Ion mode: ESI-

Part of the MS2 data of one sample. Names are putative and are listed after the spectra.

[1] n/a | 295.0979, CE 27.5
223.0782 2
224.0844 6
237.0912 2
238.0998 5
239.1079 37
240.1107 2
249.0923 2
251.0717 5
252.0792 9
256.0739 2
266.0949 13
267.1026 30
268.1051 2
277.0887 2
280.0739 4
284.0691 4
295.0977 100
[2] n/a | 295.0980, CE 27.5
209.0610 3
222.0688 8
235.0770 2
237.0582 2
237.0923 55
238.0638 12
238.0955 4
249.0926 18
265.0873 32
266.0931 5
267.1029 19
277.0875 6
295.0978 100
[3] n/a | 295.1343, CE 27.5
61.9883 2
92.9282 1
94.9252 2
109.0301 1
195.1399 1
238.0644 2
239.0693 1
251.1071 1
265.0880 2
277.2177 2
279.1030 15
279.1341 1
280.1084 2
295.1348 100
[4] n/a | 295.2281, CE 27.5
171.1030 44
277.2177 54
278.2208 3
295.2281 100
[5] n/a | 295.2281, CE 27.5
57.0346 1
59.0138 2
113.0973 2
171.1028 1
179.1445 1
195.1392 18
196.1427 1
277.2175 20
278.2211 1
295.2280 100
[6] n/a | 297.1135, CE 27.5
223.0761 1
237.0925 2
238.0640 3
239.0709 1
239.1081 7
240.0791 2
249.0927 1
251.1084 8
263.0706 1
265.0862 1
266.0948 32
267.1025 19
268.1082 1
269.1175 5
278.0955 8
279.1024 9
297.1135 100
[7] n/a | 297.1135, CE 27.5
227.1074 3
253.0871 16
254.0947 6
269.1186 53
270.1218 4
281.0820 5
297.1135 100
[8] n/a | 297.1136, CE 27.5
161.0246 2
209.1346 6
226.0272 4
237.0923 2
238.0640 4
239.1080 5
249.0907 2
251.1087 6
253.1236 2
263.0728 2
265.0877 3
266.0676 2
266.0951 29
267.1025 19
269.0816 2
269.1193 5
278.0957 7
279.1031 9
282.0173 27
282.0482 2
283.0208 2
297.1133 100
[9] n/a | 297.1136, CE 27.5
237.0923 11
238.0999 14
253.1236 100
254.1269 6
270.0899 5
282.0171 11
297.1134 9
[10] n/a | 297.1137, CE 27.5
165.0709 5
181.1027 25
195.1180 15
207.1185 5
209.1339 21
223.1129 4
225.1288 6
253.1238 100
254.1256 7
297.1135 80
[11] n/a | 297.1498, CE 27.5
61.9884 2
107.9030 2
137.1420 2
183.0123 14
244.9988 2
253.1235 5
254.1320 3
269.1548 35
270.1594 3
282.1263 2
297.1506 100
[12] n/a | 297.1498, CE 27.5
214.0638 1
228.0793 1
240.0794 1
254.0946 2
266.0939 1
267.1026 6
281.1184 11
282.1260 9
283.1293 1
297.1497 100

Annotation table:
1 (295.0979): Composition C18H15O4-; not identified further.
Assigned peaks: 224.0844 C15H12O2-•; 238.0998 C16H14O2-•; 239.1079 C16H15O2- (loss of C2O2); 249.0923 C17H13O2- (loss of CH2O2); 251.0717 C16H11O3- (loss of C2H4O); 252.0792 C16H12O3-•; 266.0949 C17H14O3-•; 267.1026 C17H15O3- (loss of CO); 295.0977 C18H15O4- (precursor)
2 (295.0980): Composition C18H15O4-; not identified further. Estimated probability 1.00.
Assigned peaks: 209.0610 C14H9O2- (loss of C4H6O2); 222.0688 C15H10O2-•; 235.0770 C16H11O2- (loss of C2H4O2); 237.0923 C16H13O2- (loss of C2H2O2); 238.0638 C15H10O3-•; 249.0926 C17H13O2- (loss of CH2O2); 265.0873 C17H13O3- (loss of CH2O); 267.1029 C17H15O3- (loss of CO); 277.0875 C18H13O3- (loss of H2O); 295.0978 C18H15O4- (precursor)
3 (295.1343): Composition C19H19O3-; not identified further. Estimated probability 0.92.
Assigned peaks: 109.0301 C6H5O2- (loss of C13H14O); 238.0644 C15H10O3-•; 251.1071 C17H15O2- (loss of C2H4O); 265.0880 C17H13O3- (loss of C2H6); 279.1030 C18H15O3- (loss of CH4); 295.1348 C19H19O3- (precursor)
4 (295.2281): Composition C18H31O3-; not identified further. Estimated probability 1.00.
Assigned peaks: 171.1030 C9H15O3- (loss of C9H16); 277.2177 C18H29O2- (loss of H2O); 295.2281 C18H31O3- (precursor)
5 (295.2281): Composition C18H31O3-; not identified further. Estimated probability 1.00.
Assigned peaks: 57.0346 C3H5O-; 59.0138 C2H3O2-; 113.0973 C7H13O- (loss of C11H18O2); 171.1028 C9H15O3- (loss of C9H16); 179.1445 C12H19O- (loss of C6H12O2); 195.1392 C12H19O2- (loss of C6H12O); 277.2175 C18H29O2- (loss of H2O); 295.2280 C18H31O3- (precursor)
6 (297.1135): Composition C18H17O4-; not identified further. Estimated probability 1.00.
Assigned peaks: 223.0761 C15H11O2- (loss of C3H6O2); 237.0925 C16H13O2- (loss of C2H4O2); 238.0640 C15H10O3-•; 239.0709 C15H11O3- (loss of C3H6O); 239.1081 C16H15O2- (loss of C2H2O2); 249.0927 C17H13O2- (loss of CH4O2); 251.1084 C17H15O2- (loss of CH2O2); 266.0948 C17H14O3-•; 267.1025 C17H15O3- (loss of CH2O); 278.0955 C18H14O3-•; 279.1024 C18H15O3- (loss of H2O); 297.1135 C18H17O4- (precursor)
7 (297.1135): Composition C18H17O4-; not identified further. Estimated probability 1.00.
Assigned peaks: 227.1074 C15H15O2- (loss of C3H2O2); 253.0871 C16H13O3- (loss of C2H4O); 254.0947 C16H14O3-•; 269.1186 C17H17O3- (loss of CO); 281.0820 C17H13O4- (loss of CH4); 297.1135 C18H17O4- (precursor)
8 (297.1136): Composition C18H17O4-; not identified further. Estimated probability 1.00.
Assigned peaks: 161.0246 C9H5O3- (loss of C9H12O); 209.1346 C16H17- (loss of C2O4); 237.0923 C16H13O2- (loss of C2H4O2); 238.0640 C15H10O3-•; 239.1080 C16H15O2- (loss of C2H2O2); 251.1087 C17H15O2- (loss of CH2O2); 253.1236 C17H17O2- (loss of CO2); 265.0877 C17H13O3- (loss of CH4O); 266.0951 C17H14O3-•; 267.1025 C17H15O3- (loss of CH2O); 269.0816 C16H13O4- (loss of C2H4); 269.1193 C17H17O3- (loss of CO); 278.0957 C18H14O3-•; 279.1031 C18H15O3- (loss of H2O); 297.1133 C18H17O4- (precursor)
9 (297.1136): Composition C18H17O4-; not identified further.
Assigned peaks: 237.0923 C16H13O2- (loss of C2H4O2); 238.0999 C16H14O2-•; 253.1236 C17H17O2- (loss of CO2); 297.1134 C18H17O4- (precursor)
10 (297.1137): Composition C18H17O4-; not identified further.
Assigned peaks: 165.0709 C13H9- (loss of C5H8O4); 181.1027 C14H13- (loss of C4H4O4); 195.1180 C15H15- (loss of C3H2O4); 207.1185 C16H15- (loss of C2H2O4); 209.1339 C16H17- (loss of C2O4); 223.1129 C16H15O- (loss of C2H2O3); 225.1288 C16H17O- (loss of C2O3); 253.1238 C17H17O2- (loss of CO2); 297.1135 C18H17O4- (precursor)
11 (297.1498): Composition C19H21O3-; not identified further. Estimated probability 0.97.
Assigned peaks: 253.1235 C17H17O2- (loss of C2H4O); 269.1548 C18H21O2- (loss of CO); 297.1506 C19H21O3- (precursor)
12 (297.1498): Composition C19H21O3-; not identified further.
Assigned peaks: 254.0946 C16H14O3-•; 267.1026 C17H15O3- (loss of C2H6); 281.1184 C18H17O3- (loss of CH4); 282.1260 C18H18O3-•; 297.1497 C19H21O3- (precursor)
